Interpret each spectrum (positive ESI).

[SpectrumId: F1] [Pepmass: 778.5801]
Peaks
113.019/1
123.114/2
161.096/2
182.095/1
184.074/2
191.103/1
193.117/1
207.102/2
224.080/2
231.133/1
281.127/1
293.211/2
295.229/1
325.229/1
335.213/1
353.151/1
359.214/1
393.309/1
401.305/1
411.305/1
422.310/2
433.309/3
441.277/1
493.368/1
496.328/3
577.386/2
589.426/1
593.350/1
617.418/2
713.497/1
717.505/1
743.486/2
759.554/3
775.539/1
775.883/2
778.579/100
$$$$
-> No confident match or formula. It comes off at 557 s.

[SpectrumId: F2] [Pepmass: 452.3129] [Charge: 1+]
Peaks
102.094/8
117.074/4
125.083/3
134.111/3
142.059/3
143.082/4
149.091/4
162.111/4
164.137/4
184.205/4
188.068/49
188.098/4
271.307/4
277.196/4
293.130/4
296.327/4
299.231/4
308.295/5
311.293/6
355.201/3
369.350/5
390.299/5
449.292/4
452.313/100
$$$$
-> The ion is C27H43NNaO3+. This ion alone may not settle the call. (p = 0.95). It comes off at 464 s.
Peak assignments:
m/z 452.313 precursor
m/z 311.293 C20H39O2+
m/z 188.068 C9H11NNaO2+

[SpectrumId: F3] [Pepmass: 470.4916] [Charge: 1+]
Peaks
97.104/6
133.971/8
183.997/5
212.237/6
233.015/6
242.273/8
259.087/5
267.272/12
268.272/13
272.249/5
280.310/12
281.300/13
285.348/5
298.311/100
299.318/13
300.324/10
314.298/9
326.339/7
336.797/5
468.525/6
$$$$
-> The ion is C30H64NO2+. (p = 0.92). It comes off at 668 s.
Peak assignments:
m/z 298.311 C19H40NO+
m/z 212.237 C14H30N+

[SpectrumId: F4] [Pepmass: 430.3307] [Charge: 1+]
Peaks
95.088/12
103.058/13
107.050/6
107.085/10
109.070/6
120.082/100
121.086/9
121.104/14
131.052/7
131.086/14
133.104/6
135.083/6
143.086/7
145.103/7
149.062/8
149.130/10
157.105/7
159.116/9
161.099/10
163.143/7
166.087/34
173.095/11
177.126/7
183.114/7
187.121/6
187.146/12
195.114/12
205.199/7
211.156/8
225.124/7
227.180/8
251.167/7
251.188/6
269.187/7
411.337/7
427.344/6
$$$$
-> The ion is C27H44NO3+. (p = 1.00). It comes off at 466 s.
Peak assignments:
m/z 227.180 C17H23+
m/z 166.087 C9H12NO2+
m/z 159.116 C12H15+
m/z 143.086 C11H11+
m/z 131.086 C10H11+
m/z 120.082 C8H10N+
m/z 107.085 C8H11+
m/z 107.050 C7H7O+

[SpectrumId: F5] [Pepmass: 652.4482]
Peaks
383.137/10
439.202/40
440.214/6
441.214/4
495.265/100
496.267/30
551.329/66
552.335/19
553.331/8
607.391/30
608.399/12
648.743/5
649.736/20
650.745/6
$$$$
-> Not annotated. It comes off at 573 s.

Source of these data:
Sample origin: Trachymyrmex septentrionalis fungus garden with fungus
Mass spectrometer: maXis
Extract: dichloromethane-methanol 2:1
Material: fungus garden
Method: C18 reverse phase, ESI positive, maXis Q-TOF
Strain: JKS1884
Title: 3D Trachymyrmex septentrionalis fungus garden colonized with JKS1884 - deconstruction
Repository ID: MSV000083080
